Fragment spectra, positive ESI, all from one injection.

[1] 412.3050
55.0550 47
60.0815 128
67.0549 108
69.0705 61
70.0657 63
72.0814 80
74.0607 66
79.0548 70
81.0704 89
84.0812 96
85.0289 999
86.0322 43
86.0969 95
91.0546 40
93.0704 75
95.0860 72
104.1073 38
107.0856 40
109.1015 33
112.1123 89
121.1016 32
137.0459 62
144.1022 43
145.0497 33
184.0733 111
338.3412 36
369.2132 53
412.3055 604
CAR 16:2;O, C23H41NO5, [M+H]+; acylcarnitine by its class-specific fragments. RT = 2.7 min.
Peak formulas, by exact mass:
  m/z 412.3055 C23H42NO5+ (precursor)
  m/z 184.0733 C9H12O4+•
  m/z 144.1022 C7H14NO2+
  m/z 112.1123 C7H14N+
  m/z 107.0856 C8H11+
  m/z 95.0860 C7H11+
  m/z 93.0704 C7H9+
  m/z 86.0969 C5H12N+
  m/z 85.0289 C4H5O2+
  m/z 84.0812 C5H10N+
  m/z 81.0704 C6H9+
  m/z 79.0548 C6H7+
  m/z 74.0607 C3H8NO+
  m/z 72.0814 C4H10N+
  m/z 70.0657 C4H8N+
  m/z 69.0705 C5H9+
  m/z 67.0549 C5H7+
  m/z 60.0815 C3H10N+
  m/z 55.0550 C4H7+

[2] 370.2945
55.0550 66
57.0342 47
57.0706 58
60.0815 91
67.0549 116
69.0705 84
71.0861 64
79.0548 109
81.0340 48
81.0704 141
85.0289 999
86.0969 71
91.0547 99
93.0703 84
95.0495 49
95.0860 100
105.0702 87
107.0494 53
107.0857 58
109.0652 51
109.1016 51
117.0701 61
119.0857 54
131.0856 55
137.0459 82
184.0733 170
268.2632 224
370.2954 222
Level 3: CAR 14:1 | C21H39NO4 | [M+H]+. RT = 2.8 min.
Peak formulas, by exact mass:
  m/z 370.2954 C21H40NO4+ (precursor)
  m/z 268.2632 C17H34NO+
  m/z 184.0733 C9H12O4+•
  m/z 131.0856 C10H11+
  m/z 119.0857 C9H11+
  m/z 117.0701 C9H9+
  m/z 109.1016 C8H13+
  m/z 109.0652 C7H9O+
  m/z 107.0857 C8H11+
  m/z 107.0494 C7H7O+
  m/z 105.0702 C8H9+
  m/z 95.0860 C7H11+
  m/z 95.0495 C6H7O+
  m/z 93.0703 C7H9+
  m/z 91.0547 C7H7+
  m/z 86.0969 C5H12N+
  m/z 85.0289 C4H5O2+
  m/z 81.0704 C6H9+
  m/z 81.0340 C5H5O+
  m/z 79.0548 C6H7+
  m/z 71.0861 C5H11+
  m/z 69.0705 C5H9+
  m/z 67.0549 C5H7+
  m/z 60.0815 C3H10N+
  m/z 57.0706 C4H9+
  m/z 57.0342 C3H5O+
  m/z 55.0550 C4H7+

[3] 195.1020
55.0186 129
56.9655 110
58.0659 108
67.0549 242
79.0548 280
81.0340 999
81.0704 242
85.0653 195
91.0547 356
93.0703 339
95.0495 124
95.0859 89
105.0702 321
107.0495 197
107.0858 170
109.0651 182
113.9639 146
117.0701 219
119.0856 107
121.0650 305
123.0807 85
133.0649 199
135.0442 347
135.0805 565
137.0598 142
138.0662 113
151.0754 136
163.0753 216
The ion is C11H15O3+. Estimated probability 0.92. RT = 2.4 min.
Peak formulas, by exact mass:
  m/z 163.0753 C10H11O2+ (loss of CH4O)
  m/z 151.0754 C9H11O2+ (loss of C2H4O)
  m/z 137.0598 C8H9O2+ (loss of C3H6O)
  m/z 135.0805 C9H11O+ (loss of C2H4O2)
  m/z 135.0442 C8H7O2+ (loss of C3H8O)
  m/z 133.0649 C9H9O+ (loss of C2H6O2)
  m/z 123.0807 C8H11O+ (loss of C3H4O2)
  m/z 121.0650 C8H9O+ (loss of C3H6O2)
  m/z 119.0856 C9H11+ (loss of C2H4O3)
  m/z 117.0701 C9H9+ (loss of C2H6O3)
  m/z 109.0651 C7H9O+ (loss of C4H6O2)
  m/z 107.0858 C8H11+ (loss of C3H4O3)
  m/z 107.0495 C7H7O+ (loss of C4H8O2)
  m/z 105.0702 C8H9+ (loss of C3H6O3)
  m/z 95.0859 C7H11+
  m/z 95.0495 C6H7O+
  m/z 93.0703 C7H9+
  m/z 91.0547 C7H7+
  m/z 85.0653 C5H9O+
  m/z 81.0704 C6H9+
  m/z 81.0340 C5H5O+
  m/z 79.0548 C6H7+
  m/z 67.0549 C5H7+
  m/z 55.0186 C3H3O+

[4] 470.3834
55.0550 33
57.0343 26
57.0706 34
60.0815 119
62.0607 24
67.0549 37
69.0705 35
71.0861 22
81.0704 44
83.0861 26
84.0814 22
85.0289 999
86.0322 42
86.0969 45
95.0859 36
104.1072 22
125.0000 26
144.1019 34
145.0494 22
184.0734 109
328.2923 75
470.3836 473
[M+H]+ of CAR 20:1;O, C27H51NO5 (rule-based lipid annotation). RT = 2.9 min.
Peak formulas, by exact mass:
  m/z 470.3836 C27H52NO5+ (precursor)
  m/z 184.0734 C9H12O4+•
  m/z 86.0969 C5H12N+
  m/z 85.0289 C4H5O2+
  m/z 81.0704 C6H9+
  m/z 60.0815 C3H10N+

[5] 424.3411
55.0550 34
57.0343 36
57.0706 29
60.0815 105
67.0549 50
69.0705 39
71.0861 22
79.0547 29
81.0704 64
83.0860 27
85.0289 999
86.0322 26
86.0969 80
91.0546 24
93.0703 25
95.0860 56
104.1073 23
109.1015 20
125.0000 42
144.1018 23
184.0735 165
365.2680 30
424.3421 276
The ion is C25H46NO4+. Likely class: Fatty Acyls. Estimated probability 1.00. RT = 2.9 min.
Peak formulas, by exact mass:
  m/z 424.3421 C25H46NO4+ (precursor)
  m/z 184.0735 C9H12O4+•
  m/z 95.0860 C7H11+
  m/z 86.0969 C5H12N+
  m/z 85.0289 C4H5O2+
  m/z 81.0704 C6H9+
  m/z 67.0549 C5H7+
  m/z 60.0815 C3H10N+

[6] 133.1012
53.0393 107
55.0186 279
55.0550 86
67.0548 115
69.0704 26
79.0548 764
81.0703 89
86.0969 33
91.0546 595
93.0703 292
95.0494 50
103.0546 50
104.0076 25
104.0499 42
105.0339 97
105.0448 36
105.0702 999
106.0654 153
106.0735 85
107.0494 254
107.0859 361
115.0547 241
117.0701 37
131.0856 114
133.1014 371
The ion is C10H13+. Estimated probability 1.00. RT = 0.2 min.
Peak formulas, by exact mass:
  m/z 133.1014 C10H13+ (precursor)
  m/z 107.0859 C8H11+ (loss of C2H2)
  m/z 105.0702 C8H9+ (loss of C2H4)
  m/z 103.0546 C8H7+ (loss of C2H6)
  m/z 93.0703 C7H9+ (loss of C3H4)
  m/z 91.0546 C7H7+ (loss of C3H6)
  m/z 81.0703 C6H9+ (loss of C4H4)
  m/z 79.0548 C6H7+ (loss of C4H6)
  m/z 67.0548 C5H7+ (loss of C5H6)
  m/z 55.0550 C4H7+ (loss of C6H6)
  m/z 53.0393 C4H5+ (loss of C6H8)
Candidates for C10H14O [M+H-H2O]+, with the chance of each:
  2,4,7-decatrienal, CCC=CCC=CC=CC=O, p=17%
  deca-3,5,7,9-tetraen-2-ol, C=CC=CC=CC=CC(C)O, p=11%
  Perillaldehyde, C=C(C)C1CC=C(C=O)CC1, p=6%
  not listed, p=66%

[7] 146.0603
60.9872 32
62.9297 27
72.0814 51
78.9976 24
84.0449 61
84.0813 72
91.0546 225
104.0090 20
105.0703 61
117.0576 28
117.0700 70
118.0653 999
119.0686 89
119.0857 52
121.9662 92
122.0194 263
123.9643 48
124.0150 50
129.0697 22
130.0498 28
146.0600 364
The ion is C9H8NO+. Likely class: Indoles and derivatives. Estimated probability 1.00. RT = 2.3 min.
Peak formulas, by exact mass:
  m/z 146.0600 C9H8NO+ (precursor)
  m/z 118.0653 C8H8N+ (loss of CO)
  m/z 91.0546 C7H7+ (loss of C2HNO)

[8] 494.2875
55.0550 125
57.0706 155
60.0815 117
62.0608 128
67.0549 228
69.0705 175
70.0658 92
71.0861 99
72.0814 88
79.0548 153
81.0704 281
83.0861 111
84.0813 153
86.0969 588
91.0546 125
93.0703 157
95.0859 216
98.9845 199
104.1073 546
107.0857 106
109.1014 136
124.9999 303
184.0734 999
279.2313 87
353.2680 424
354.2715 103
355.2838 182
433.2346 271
The ion is C23H45NO8P+. Another ion of the same compound would help confirm this. Estimated probability 0.96. RT = 2.7 min.
Peak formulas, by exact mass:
  m/z 433.2346 C21H38O7P+ (loss of C2H7NO)
  m/z 355.2838 C21H39O4+
  m/z 353.2680 C21H37O4+
  m/z 184.0734 C5H15NO4P+
  m/z 124.9999 C2H6O4P+
  m/z 109.1014 C8H13+
  m/z 107.0857 C8H11+
  m/z 104.1073 C5H14NO+
  m/z 98.9845 H4O4P+
  m/z 95.0859 C7H11+
  m/z 93.0703 C7H9+
  m/z 91.0546 C7H7+
  m/z 86.0969 C5H12N+
  m/z 84.0813 C5H10N+
  m/z 83.0861 C6H11+
  m/z 81.0704 C6H9+
  m/z 79.0548 C6H7+
  m/z 72.0814 C4H10N+
  m/z 71.0861 C5H11+
  m/z 70.0658 C4H8N+
  m/z 69.0705 C5H9+
  m/z 67.0549 C5H7+
  m/z 62.0608 C2H8NO+
  m/z 60.0815 C3H10N+
  m/z 57.0706 C4H9+
  m/z 55.0550 C4H7+

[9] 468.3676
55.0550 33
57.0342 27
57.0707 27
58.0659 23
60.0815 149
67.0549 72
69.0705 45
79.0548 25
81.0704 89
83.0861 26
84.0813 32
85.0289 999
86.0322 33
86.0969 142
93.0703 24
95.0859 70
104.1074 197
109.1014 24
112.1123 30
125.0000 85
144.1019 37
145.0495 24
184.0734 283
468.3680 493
CAR 20:2;O, C27H49NO5, [M+H]+; acylcarnitine by its class-specific fragments. Only the carbons, unsaturation and extra oxygens of the chain are known. RT = 2.8 min.
Peak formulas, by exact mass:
  m/z 468.3680 C27H50NO5+ (precursor)
  m/z 184.0734 C9H12O4+•
  m/z 104.1074 C5H14NO+
  m/z 95.0859 C7H11+
  m/z 86.0969 C5H12N+
  m/z 85.0289 C4H5O2+
  m/z 81.0704 C6H9+
  m/z 69.0705 C5H9+
  m/z 67.0549 C5H7+
  m/z 60.0815 C3H10N+

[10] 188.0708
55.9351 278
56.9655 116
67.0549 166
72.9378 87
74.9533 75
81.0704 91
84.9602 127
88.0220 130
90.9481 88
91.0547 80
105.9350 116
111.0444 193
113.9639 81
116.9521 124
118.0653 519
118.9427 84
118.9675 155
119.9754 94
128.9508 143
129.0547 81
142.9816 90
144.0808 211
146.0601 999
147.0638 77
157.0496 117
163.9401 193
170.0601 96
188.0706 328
The ion is C11H10NO2+. Estimated probability 0.98. RT = 1.5 min.
Peak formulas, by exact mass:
  m/z 188.0706 C11H10NO2+ (precursor)
  m/z 170.0601 C11H8NO+ (loss of H2O)
  m/z 146.0601 C9H8NO+ (loss of C2H2O)
  m/z 144.0808 C10H10N+ (loss of CO2)
  m/z 118.0653 C8H8N+ (loss of C3H2O2)
  m/z 111.0444 C6H7O2+ (loss of C5H3N)
  m/z 91.0547 C7H7+ (loss of C4H3NO2)
  m/z 67.0549 C5H7+

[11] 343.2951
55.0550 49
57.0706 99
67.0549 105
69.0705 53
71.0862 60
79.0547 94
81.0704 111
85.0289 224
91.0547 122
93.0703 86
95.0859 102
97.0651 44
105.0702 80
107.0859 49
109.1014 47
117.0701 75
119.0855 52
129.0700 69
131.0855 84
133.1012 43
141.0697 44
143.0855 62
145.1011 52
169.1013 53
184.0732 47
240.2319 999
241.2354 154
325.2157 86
The ion is C19H39N2O3+. Estimated probability 1.00. RT = 2.6 min.
Peak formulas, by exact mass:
  m/z 240.2319 C15H30NO+
  m/z 169.1013 C13H13+
  m/z 145.1011 C11H13+
  m/z 143.0855 C11H11+
  m/z 141.0697 C11H9+
  m/z 133.1012 C10H13+
  m/z 131.0855 C10H11+
  m/z 129.0700 C10H9+
  m/z 119.0855 C9H11+
  m/z 117.0701 C9H9+
  m/z 109.1014 C8H13+
  m/z 107.0859 C8H11+
  m/z 105.0702 C8H9+
  m/z 97.0651 C6H9O+
  m/z 95.0859 C7H11+
  m/z 93.0703 C7H9+
  m/z 91.0547 C7H7+
  m/z 85.0289 C4H5O2+
  m/z 81.0704 C6H9+
  m/z 79.0547 C6H7+
  m/z 71.0862 C5H11+
  m/z 69.0705 C5H9+
  m/z 67.0549 C5H7+
  m/z 57.0706 C4H9+
  m/z 55.0550 C4H7+

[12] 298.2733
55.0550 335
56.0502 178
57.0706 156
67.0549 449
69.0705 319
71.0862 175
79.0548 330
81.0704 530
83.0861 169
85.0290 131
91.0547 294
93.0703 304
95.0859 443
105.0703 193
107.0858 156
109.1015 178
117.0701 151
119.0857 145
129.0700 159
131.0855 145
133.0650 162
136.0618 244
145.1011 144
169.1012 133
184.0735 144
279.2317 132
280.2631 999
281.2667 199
The ion is C18H36NO2+. Estimated probability 1.00. RT = 2.7 min.
Peak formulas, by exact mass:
  m/z 280.2631 C18H34NO+ (loss of H2O)
  m/z 145.1011 C11H13+
  m/z 131.0855 C10H11+
  m/z 119.0857 C9H11+
  m/z 117.0701 C9H9+
  m/z 109.1015 C8H13+
  m/z 107.0858 C8H11+
  m/z 105.0703 C8H9+
  m/z 95.0859 C7H11+
  m/z 93.0703 C7H9+
  m/z 91.0547 C7H7+
  m/z 85.0290 C4H5O2+
  m/z 83.0861 C6H11+
  m/z 81.0704 C6H9+
  m/z 79.0548 C6H7+
  m/z 71.0862 C5H11+
  m/z 69.0705 C5H9+
  m/z 67.0549 C5H7+
  m/z 57.0706 C4H9+
  m/z 56.0502 C3H6N+
  m/z 55.0550 C4H7+

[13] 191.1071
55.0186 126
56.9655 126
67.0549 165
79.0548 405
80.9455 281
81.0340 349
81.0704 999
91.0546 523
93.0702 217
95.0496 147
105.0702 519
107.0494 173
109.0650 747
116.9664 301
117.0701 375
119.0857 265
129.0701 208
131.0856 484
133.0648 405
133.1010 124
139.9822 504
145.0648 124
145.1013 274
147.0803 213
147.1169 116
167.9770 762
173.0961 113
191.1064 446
The ion is C12H15O2+. Estimated probability 0.92. RT = 2.3 min.
Peak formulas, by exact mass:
  m/z 191.1064 C12H15O2+ (precursor)
  m/z 173.0961 C12H13O+ (loss of H2O)
  m/z 147.1169 C11H15+ (loss of CO2)
  m/z 147.0803 C10H11O+ (loss of C2H4O)
  m/z 145.1013 C11H13+ (loss of CH2O2)
  m/z 145.0648 C10H9O+ (loss of C2H6O)
  m/z 133.1010 C10H13+ (loss of C2H2O2)
  m/z 133.0648 C9H9O+ (loss of C3H6O)
  m/z 131.0856 C10H11+ (loss of C2H4O2)
  m/z 129.0701 C10H9+ (loss of C2H6O2)
  m/z 119.0857 C9H11+ (loss of C3H4O2)
  m/z 117.0701 C9H9+ (loss of C3H6O2)
  m/z 109.0650 C7H9O+ (loss of C5H6O)
  m/z 107.0494 C7H7O+ (loss of C5H8O)
  m/z 105.0702 C8H9+ (loss of C4H6O2)
  m/z 95.0496 C6H7O+ (loss of C6H8O)
  m/z 93.0702 C7H9+ (loss of C5H6O2)
  m/z 91.0546 C7H7+
  m/z 81.0704 C6H9+
  m/z 81.0340 C5H5O+
  m/z 79.0548 C6H7+
  m/z 67.0549 C5H7+
  m/z 55.0186 C3H3O+
Candidates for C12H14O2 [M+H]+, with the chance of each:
  Ligustilide, CCCC=C1OC(=O)C2=C1CCC=C2, p=19%
  not listed, p=81%

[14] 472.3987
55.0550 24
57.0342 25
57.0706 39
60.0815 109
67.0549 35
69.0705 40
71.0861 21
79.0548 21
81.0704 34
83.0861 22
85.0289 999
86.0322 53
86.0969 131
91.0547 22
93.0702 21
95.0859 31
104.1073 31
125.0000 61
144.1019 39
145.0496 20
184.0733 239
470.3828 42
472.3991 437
[M+H]+ of CAR 20:0;O, C27H53NO5 (rule-based lipid annotation). RT = 3.0 min.
Peak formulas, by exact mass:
  m/z 472.3991 C27H54NO5+ (precursor)
  m/z 184.0733 C9H12O4+•
  m/z 86.0969 C5H12N+
  m/z 85.0289 C4H5O2+
  m/z 69.0705 C5H9+
  m/z 60.0815 C3H10N+

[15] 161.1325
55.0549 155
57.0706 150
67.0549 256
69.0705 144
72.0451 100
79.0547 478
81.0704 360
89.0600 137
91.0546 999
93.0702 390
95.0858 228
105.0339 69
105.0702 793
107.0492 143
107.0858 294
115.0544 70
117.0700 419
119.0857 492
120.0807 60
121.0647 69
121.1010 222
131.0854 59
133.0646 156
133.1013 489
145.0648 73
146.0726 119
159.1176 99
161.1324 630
The ion is C12H17+. Estimated probability 0.99. RT = 0.1 min.
Peak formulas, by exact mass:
  m/z 161.1324 C12H17+ (precursor)
  m/z 133.1013 C10H13+ (loss of C2H4)
  m/z 131.0854 C10H11+ (loss of C2H6)
  m/z 121.1010 C9H13+ (loss of C3H4)
  m/z 119.0857 C9H11+ (loss of C3H6)
  m/z 117.0700 C9H9+ (loss of C3H8)
  m/z 107.0858 C8H11+ (loss of C4H6)
  m/z 105.0702 C8H9+ (loss of C4H8)
  m/z 95.0858 C7H11+ (loss of C5H6)
  m/z 93.0702 C7H9+ (loss of C5H8)
  m/z 91.0546 C7H7+ (loss of C5H10)
  m/z 81.0704 C6H9+ (loss of C6H8)
  m/z 79.0547 C6H7+ (loss of C6H10)
  m/z 69.0705 C5H9+ (loss of C7H8)
  m/z 67.0549 C5H7+ (loss of C7H10)
  m/z 57.0706 C4H9+
  m/z 55.0549 C4H7+

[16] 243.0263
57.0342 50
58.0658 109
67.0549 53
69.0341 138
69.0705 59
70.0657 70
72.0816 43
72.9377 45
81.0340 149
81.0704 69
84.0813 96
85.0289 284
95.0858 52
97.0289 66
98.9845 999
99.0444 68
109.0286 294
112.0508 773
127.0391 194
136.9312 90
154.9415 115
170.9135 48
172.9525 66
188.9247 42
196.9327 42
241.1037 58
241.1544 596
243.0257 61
The ion is C6H12O8P+. Another ion of the same compound would help confirm this. Estimated probability 0.98. RT = 0.8 min.
Peak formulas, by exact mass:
  m/z 243.0257 C6H12O8P+ (precursor)
  m/z 127.0391 C6H7O3+
  m/z 109.0286 C6H5O2+
  m/z 99.0444 C5H7O2+
  m/z 98.9845 H4O4P+
  m/z 97.0289 C5H5O2+
  m/z 85.0289 C4H5O2+
  m/z 81.0340 C5H5O+
  m/z 69.0705 C5H9+
  m/z 69.0341 C4H5O+
  m/z 67.0549 C5H7+
  m/z 57.0342 C3H5O+

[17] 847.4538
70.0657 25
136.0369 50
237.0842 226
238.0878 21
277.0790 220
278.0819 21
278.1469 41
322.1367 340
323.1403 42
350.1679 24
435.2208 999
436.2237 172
Unknown. RT = 2.1 min

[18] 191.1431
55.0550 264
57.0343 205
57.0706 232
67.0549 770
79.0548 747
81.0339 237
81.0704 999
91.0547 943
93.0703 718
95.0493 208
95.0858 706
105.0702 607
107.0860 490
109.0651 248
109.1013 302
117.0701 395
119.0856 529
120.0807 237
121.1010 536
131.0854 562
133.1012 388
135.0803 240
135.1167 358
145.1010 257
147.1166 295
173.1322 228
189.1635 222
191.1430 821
Ion C13H19O+; neutral C13H18O, RDBE 5; structure open. RT = 0.2 min.
Peak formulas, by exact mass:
  m/z 191.1430 C13H19O+ (precursor)
  m/z 173.1322 C13H17+ (loss of H2O)
  m/z 147.1166 C11H15+ (loss of C2H4O)
  m/z 145.1010 C11H13+ (loss of C2H6O)
  m/z 135.1167 C10H15+ (loss of C3H4O)
  m/z 135.0803 C9H11O+ (loss of C4H8)
  m/z 133.1012 C10H13+ (loss of C3H6O)
  m/z 131.0854 C10H11+ (loss of C3H8O)
  m/z 121.1010 C9H13+ (loss of C4H6O)
  m/z 119.0856 C9H11+ (loss of C4H8O)
  m/z 117.0701 C9H9+ (loss of C4H10O)
  m/z 109.1013 C8H13+ (loss of C5H6O)
  m/z 109.0651 C7H9O+ (loss of C6H10)
  m/z 107.0860 C8H11+ (loss of C5H8O)
  m/z 105.0702 C8H9+ (loss of C5H10O)
  m/z 95.0858 C7H11+ (loss of C6H8O)
  m/z 95.0493 C6H7O+ (loss of C7H12)
  m/z 93.0703 C7H9+ (loss of C6H10O)
  m/z 91.0547 C7H7+
  m/z 81.0704 C6H9+
  m/z 81.0339 C5H5O+
  m/z 79.0548 C6H7+
  m/z 67.0549 C5H7+
  m/z 57.0706 C4H9+
  m/z 57.0343 C3H5O+
  m/z 55.0550 C4H7+

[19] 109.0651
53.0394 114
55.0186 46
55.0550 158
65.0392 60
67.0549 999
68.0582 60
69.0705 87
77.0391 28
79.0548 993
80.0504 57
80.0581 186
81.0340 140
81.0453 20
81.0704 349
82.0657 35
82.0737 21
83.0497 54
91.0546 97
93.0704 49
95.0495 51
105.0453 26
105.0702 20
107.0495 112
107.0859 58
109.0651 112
The ion is C7H9O+. Estimated probability 1.00. RT = 0.2 min.
Peak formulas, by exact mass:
  m/z 109.0651 C7H9O+ (precursor)
  m/z 95.0495 C6H7O+ (loss of CH2)
  m/z 91.0546 C7H7+ (loss of H2O)
  m/z 83.0497 C5H7O+ (loss of C2H2)
  m/z 81.0704 C6H9+ (loss of CO)
  m/z 81.0340 C5H5O+ (loss of C2H4)
  m/z 79.0548 C6H7+ (loss of CH2O)
  m/z 67.0549 C5H7+ (loss of C2H2O)
  m/z 65.0392 C5H5+ (loss of C2H4O)
  m/z 55.0550 C4H7+ (loss of C3H2O)
  m/z 55.0186 C3H3O+ (loss of C4H6)
  m/z 53.0394 C4H5+ (loss of C3H4O)

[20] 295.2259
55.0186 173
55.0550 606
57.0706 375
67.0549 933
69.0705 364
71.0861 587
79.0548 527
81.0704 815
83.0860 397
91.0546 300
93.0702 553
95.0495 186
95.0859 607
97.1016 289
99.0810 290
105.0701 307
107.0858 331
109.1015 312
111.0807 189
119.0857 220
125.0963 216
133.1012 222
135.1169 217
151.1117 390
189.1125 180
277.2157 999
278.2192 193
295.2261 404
C18H30O3, seen as [M+H]+: FA 18:3;O. RT = 2.9 min.
Peak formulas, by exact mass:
  m/z 295.2261 C18H31O3+ (precursor)
  m/z 277.2157 C18H29O2+ (loss of H2O)
  m/z 151.1117 C10H15O+
  m/z 135.1169 C10H15+
  m/z 133.1012 C10H13+
  m/z 125.0963 C8H13O+
  m/z 119.0857 C9H11+
  m/z 109.1015 C8H13+
  m/z 107.0858 C8H11+
  m/z 105.0701 C8H9+
  m/z 99.0810 C6H11O+
  m/z 97.1016 C7H13+
  m/z 95.0859 C7H11+
  m/z 95.0495 C6H7O+
  m/z 93.0702 C7H9+
  m/z 91.0546 C7H7+
  m/z 83.0860 C6H11+
  m/z 81.0704 C6H9+
  m/z 79.0548 C6H7+
  m/z 71.0861 C5H11+
  m/z 69.0705 C5H9+
  m/z 67.0549 C5H7+
  m/z 57.0706 C4H9+
  m/z 55.0550 C4H7+

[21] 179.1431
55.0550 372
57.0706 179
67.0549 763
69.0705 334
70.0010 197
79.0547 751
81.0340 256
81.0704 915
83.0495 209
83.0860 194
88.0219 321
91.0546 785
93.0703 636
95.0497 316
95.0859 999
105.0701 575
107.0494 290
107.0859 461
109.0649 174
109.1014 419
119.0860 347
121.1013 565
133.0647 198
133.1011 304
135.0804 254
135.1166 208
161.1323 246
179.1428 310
The ion is C12H19O+. Estimated probability 1.00. RT = 0.1 min.
Peak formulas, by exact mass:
  m/z 179.1428 C12H19O+ (precursor)
  m/z 161.1323 C12H17+ (loss of H2O)
  m/z 135.1166 C10H15+ (loss of C2H4O)
  m/z 135.0804 C9H11O+ (loss of C3H8)
  m/z 133.1011 C10H13+ (loss of C2H6O)
  m/z 121.1013 C9H13+ (loss of C3H6O)
  m/z 119.0860 C9H11+ (loss of C3H8O)
  m/z 109.1014 C8H13+ (loss of C4H6O)
  m/z 109.0649 C7H9O+ (loss of C5H10)
  m/z 107.0859 C8H11+ (loss of C4H8O)
  m/z 107.0494 C7H7O+ (loss of C5H12)
  m/z 105.0701 C8H9+ (loss of C4H10O)
  m/z 95.0859 C7H11+ (loss of C5H8O)
  m/z 95.0497 C6H7O+ (loss of C6H12)
  m/z 93.0703 C7H9+ (loss of C5H10O)
  m/z 91.0546 C7H7+ (loss of C5H12O)
  m/z 83.0860 C6H11+ (loss of C6H8O)
  m/z 83.0495 C5H7O+ (loss of C7H12)
  m/z 81.0704 C6H9+ (loss of C6H10O)
  m/z 81.0340 C5H5O+ (loss of C7H14)
  m/z 79.0547 C6H7+
  m/z 69.0705 C5H9+
  m/z 67.0549 C5H7+
  m/z 57.0706 C4H9+
  m/z 55.0550 C4H7+

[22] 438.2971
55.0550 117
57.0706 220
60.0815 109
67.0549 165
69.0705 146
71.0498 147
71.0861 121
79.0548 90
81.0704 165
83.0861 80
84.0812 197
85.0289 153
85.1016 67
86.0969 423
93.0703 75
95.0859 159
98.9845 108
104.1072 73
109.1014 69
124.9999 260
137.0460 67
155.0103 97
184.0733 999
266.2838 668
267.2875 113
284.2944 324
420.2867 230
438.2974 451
C21H45NO6P+; most likely C21H44NO6P as [M+H]+. No structure assigned. Estimated probability 0.78. RT = 3.1 min.
Peak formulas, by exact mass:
  m/z 438.2974 C21H45NO6P+ (precursor)
  m/z 420.2867 C21H43NO5P+ (loss of H2O)
  m/z 284.2944 C18H38NO+
  m/z 266.2838 C18H36N+
  m/z 184.0733 C5H15NO4P+
  m/z 155.0103 C3H8O5P+
  m/z 124.9999 C2H6O4P+
  m/z 109.1014 C8H13+
  m/z 104.1072 C5H14NO+
  m/z 98.9845 H4O4P+
  m/z 95.0859 C7H11+
  m/z 93.0703 C7H9+
  m/z 86.0969 C5H12N+
  m/z 85.1016 C6H13+
  m/z 85.0289 C4H5O2+
  m/z 84.0812 C5H10N+
  m/z 83.0861 C6H11+
  m/z 81.0704 C6H9+
  m/z 79.0548 C6H7+
  m/z 71.0861 C5H11+
  m/z 71.0498 C4H7O+
  m/z 69.0705 C5H9+
  m/z 67.0549 C5H7+
  m/z 60.0815 C3H10N+
  m/z 57.0706 C4H9+
  m/z 55.0550 C4H7+

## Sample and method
Species: Mus musculus
Acquired on: Q Exactive
Method: C8 column, positive mode, Q Exactive
Material: heart slices
Latitude and longitude as deposited: 35.19 N, 97.44 W
Extract: methanol-water (1:1)
Data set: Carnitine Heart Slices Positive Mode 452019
